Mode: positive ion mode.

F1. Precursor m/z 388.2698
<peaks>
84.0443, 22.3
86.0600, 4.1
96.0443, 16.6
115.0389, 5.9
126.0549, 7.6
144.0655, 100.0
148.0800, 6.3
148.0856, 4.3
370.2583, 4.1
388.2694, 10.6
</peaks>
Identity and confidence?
Fragments: 144.0655 C6H10NO3+, 126.0549 C6H8NO2+, 96.0443 C5H6NO+, 84.0443 C4H6NO+. Composition C20H38NO6+; not identified further. Observed at 790 s.

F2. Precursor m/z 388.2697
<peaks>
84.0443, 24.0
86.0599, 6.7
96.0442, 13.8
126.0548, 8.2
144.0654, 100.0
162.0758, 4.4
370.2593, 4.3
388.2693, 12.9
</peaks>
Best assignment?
Composition C20H38NO6+; not identified further. Observed at 793 s.

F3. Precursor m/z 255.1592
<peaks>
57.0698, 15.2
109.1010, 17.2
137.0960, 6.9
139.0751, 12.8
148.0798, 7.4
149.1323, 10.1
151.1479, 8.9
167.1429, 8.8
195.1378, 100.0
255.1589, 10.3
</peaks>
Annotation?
Fragment formulas: 195.1378 C12H19O2+, 151.1479 C11H19+, 149.1323 C11H17+, 139.0751 C8H11O2+, 109.1010 C8H13+, 57.0698 C4H9+. Composition C14H23O4+; not identified further. Observed at 793 s.

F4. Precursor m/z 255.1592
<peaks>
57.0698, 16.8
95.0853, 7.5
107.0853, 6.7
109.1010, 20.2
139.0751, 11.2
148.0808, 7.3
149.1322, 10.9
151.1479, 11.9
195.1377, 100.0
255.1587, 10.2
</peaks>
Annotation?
Composition C14H23O4+; not identified further. Observed at 796 s.

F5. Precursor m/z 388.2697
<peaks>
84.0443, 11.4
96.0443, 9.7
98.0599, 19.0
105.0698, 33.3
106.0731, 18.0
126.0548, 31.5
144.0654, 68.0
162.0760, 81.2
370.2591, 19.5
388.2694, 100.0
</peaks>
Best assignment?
Composition C20H38NO6+; not identified further. Observed at 801 s.

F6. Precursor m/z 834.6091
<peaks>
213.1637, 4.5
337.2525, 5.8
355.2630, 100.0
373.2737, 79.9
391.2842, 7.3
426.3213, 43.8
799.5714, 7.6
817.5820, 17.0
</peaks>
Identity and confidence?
Composition C48H84NO10+; not identified further. Observed at 804 s.

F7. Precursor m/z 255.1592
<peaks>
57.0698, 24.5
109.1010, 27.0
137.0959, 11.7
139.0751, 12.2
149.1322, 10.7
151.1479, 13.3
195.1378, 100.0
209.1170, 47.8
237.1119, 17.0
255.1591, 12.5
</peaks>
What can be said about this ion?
Composition C14H23O4+; not identified further. Observed at 817 s.

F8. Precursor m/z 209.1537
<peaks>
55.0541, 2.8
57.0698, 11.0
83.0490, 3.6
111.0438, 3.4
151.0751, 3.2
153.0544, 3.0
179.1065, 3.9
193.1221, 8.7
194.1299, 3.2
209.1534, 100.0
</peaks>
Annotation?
C13H21O2+; most likely C13H20O2 as [M+H]+. No structure assigned. Observed at 818 s.

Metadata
Source: Escherichia coli
Acquired on: Orbitrap Fusion Lumos
Preparation in this study: Culture extracted with methanol-water (4:1); reverse phase C18 LC-MS/MS, positive electrospray, Orbitrap Fusion Lumos.
Study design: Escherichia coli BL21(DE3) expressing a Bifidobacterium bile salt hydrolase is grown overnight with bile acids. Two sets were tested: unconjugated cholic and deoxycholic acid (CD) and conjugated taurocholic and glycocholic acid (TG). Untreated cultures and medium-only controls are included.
Sample metadata: genotype: expressing Bifidobacterium bile salt hydrolase; extract: methanol-water (4:1); treatment: cholic acid and deoxycholic acid; material: bacterial culture; method: C18 reverse phase, positive ESI, Orbitrap Fusion Lumos; bile acid set: unconjugated (CD); strain: BL21(DE3)
Data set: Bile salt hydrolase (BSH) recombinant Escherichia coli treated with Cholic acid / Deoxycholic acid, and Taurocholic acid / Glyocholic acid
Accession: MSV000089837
